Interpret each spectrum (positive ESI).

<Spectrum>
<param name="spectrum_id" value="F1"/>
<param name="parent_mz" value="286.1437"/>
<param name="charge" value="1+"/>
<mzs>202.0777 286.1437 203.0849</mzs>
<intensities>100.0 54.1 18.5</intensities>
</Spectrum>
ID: Ion formula probably C17H20NO3+. tR 0.7 min.

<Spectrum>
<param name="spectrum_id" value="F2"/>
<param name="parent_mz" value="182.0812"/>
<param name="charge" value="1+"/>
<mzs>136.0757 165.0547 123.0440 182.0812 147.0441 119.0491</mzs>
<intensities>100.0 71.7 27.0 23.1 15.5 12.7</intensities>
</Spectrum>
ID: [M+H]+ of Tyrosine (C9H11NO3); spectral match. NC(Cc1ccc(O)cc1)C(=O)O. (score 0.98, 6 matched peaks). tR 0.9 min.

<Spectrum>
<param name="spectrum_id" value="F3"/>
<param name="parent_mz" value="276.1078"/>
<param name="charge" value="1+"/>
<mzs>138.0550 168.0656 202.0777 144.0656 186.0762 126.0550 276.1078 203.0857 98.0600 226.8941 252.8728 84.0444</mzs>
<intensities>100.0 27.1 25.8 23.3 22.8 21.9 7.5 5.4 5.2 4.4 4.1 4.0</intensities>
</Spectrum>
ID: Assigned ions: 168.0656 C8H10NO3+, 138.0550 C7H8NO2+. Ion formula C11H18NO7+; adduct and structure open. Likely class: Organooxygen compounds. tR 1.6 min.

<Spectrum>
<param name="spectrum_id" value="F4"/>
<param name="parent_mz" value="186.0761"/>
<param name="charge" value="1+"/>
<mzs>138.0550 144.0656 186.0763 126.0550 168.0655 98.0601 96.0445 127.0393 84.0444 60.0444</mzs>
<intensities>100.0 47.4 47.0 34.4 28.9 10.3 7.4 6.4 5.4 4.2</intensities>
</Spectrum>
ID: Ion formula C8H12NO4+; adduct and structure open. May be an in-source fragment of F3. tR 1.6 min.

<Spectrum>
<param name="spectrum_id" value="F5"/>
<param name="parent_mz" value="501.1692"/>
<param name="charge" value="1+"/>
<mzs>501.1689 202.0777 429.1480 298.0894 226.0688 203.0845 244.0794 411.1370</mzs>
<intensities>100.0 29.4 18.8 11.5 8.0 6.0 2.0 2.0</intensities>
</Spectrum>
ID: Ion formula C19H30N2NaO12+; adduct and structure open. Another ion of the same compound would help confirm this. tR 1.6 min.

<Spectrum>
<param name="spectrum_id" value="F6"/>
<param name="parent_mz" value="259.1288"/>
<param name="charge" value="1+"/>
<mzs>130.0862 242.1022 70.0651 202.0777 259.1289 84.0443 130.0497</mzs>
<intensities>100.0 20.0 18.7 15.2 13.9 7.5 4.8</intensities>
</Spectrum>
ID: Fragments: 242.1022 C11H16NO5+, 130.0862 C6H12NO2+, 130.0497 C5H8NO3+, 84.0443 C4H6NO+, 70.0651 C4H8N+. Ion C11H19N2O5+, likely [M+H]+ of C11H18N2O5; structure open. tR 1.8 min.
Ranked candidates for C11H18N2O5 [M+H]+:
  COC(=O)C1CCCN1C(=O)CCC(N)C(=O)O (in silico): 14%
  not listed: 86%

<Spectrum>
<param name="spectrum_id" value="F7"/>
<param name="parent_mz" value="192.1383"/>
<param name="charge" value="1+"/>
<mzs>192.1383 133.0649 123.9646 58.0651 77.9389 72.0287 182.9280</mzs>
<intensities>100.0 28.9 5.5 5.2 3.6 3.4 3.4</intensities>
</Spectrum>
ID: Fragments: 133.0649 C9H9O+, 58.0651 C3H8N+. Ion C12H18NO+, likely [M+H]+ of C12H17NO; structure open. tR 1.9 min.

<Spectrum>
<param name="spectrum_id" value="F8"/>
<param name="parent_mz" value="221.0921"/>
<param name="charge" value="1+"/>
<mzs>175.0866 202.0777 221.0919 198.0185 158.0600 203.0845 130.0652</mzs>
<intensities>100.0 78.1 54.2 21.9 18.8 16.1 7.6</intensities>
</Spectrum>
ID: Ion C11H13N2O3+, likely [M+H]+ of C11H12N2O3; structure open. tR 1.9 min.
Ranked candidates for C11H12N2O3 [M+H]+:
  Oxindolylalanine, NC(CC1C(=O)Nc2ccccc21)C(=O)O: 20%
  not listed: 80%

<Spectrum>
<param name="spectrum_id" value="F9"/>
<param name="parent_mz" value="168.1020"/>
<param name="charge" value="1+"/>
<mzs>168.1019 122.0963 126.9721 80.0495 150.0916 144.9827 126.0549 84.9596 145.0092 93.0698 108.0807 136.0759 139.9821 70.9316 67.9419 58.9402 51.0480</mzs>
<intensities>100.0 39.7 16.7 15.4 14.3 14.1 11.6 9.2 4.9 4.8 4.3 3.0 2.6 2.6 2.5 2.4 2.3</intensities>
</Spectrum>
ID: Ion formula C9H14NO2+; adduct and structure open. May be an in-source fragment. tR 1.9 min.

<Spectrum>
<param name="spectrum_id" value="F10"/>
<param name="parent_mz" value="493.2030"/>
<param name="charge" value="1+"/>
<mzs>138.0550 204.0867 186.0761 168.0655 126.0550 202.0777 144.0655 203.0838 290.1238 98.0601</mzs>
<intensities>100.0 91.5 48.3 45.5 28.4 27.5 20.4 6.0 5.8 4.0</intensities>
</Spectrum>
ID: Ion C20H33N2O12+, likely [M+H]+ of C20H32N2O12; structure open. tR 2.3 min.

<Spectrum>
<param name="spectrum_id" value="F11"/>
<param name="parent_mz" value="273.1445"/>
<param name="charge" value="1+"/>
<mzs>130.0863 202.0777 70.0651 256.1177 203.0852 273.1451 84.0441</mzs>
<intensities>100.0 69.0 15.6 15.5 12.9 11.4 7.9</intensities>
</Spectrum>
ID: Ion C12H21N2O5+, likely [M+H]+ of C12H20N2O5; structure open. tR 2.4 min.
Ranked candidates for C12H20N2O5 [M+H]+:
  COC(=O)C(N)CCC(=O)N1CCCC1C(=O)OC (in silico): 10%
  not listed: 90%

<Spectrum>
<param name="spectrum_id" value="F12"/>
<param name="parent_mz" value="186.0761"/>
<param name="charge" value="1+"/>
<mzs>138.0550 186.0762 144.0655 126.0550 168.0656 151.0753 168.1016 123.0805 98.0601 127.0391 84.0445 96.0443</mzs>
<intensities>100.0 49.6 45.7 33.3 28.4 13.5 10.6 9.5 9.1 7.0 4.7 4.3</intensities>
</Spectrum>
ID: Ion formula C8H12NO4+; adduct and structure open. Likely class: Organooxygen compounds. tR 2.5 min.
Ranked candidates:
  N-acetylglucosamine, CC(=O)NC1C(O)OC(CO)C(O)C1O as [M+H-2H2O]+: 30%
  N-Acetyl-D-Mannosamine, CC(=O)NC(C=O)C(O)C(O)C(O)CO as [M+H-2H2O]+: 13%
  CC(=O)NC1C2OCC(O2)C(O)C1O as [M+H-H2O]+: 9%
  2-Acetamidoglucal, CC(=O)NC1=COC(CO)C(O)C1O as [M+H-H2O]+: 8%
  CC(=O)NC1=CC(O)C(CO)OC1O as [M+H-H2O]+: 6%
  not listed: 34%

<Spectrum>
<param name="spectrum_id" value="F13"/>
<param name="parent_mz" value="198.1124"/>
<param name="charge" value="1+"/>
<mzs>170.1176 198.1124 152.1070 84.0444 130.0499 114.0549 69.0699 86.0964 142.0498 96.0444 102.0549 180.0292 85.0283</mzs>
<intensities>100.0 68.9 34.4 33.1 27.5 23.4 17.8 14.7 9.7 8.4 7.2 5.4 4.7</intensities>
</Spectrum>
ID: Peaks explained: 170.1176 C9H16NO2+, 152.1070 C9H14NO+, 130.0499 C5H8NO3+, 114.0549 C5H8NO2+, 84.0444 C4H6NO+, 69.0699 C5H9+. Ion formula C10H16NO3+; adduct and structure open. tR 2.5 min.

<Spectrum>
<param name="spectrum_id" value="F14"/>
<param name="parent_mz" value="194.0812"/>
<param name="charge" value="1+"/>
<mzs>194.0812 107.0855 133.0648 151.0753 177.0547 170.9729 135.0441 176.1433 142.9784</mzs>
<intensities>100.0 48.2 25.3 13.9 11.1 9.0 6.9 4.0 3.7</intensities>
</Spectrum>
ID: Ion formula C10H12NO3+; adduct and structure open. tR 2.5 min.

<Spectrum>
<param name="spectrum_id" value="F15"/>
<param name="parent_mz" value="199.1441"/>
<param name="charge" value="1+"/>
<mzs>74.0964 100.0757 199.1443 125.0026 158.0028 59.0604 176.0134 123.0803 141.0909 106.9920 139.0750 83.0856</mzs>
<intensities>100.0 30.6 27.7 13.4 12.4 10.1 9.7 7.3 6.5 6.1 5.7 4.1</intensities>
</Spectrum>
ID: Ion formula C10H19N2O2+; adduct and structure open. tR 2.6 min.

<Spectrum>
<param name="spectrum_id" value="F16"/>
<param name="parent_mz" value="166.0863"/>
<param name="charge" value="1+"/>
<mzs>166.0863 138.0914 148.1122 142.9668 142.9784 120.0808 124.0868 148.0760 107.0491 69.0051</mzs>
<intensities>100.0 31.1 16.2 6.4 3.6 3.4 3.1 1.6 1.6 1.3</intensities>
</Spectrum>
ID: Ion formula C9H12NO2+; adduct and structure open. tR 2.6 min.

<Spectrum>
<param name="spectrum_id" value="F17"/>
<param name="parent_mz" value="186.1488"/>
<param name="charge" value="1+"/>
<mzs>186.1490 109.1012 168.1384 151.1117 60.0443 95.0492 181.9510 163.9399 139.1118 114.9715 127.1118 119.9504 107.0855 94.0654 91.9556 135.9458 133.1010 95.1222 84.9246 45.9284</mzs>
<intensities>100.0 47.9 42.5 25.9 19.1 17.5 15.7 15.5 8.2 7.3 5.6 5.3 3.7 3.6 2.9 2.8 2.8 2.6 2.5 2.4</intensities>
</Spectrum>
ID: Ion formula C10H20NO2+; adduct and structure open. tR 2.7 min.

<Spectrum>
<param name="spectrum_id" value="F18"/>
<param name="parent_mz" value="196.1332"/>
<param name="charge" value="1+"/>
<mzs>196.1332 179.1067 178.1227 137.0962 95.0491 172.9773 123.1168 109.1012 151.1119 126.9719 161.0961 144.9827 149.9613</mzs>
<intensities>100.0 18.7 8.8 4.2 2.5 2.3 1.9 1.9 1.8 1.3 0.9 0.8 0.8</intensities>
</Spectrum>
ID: Ion formula C11H18NO2+; adduct and structure open. tR 2.7 min.

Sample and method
Listed for the study as a whole: Synechococcus, environmental samples
Mass spectrometer: Orbitrap Exploris 480
Study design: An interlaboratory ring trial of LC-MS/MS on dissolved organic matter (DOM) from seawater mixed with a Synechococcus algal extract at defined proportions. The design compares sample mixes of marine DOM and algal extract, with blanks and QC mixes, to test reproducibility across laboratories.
Material: algal extract only
Method: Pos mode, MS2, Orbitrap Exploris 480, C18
Title: DOM Interlab Ring Trial LCMS - Lab 26
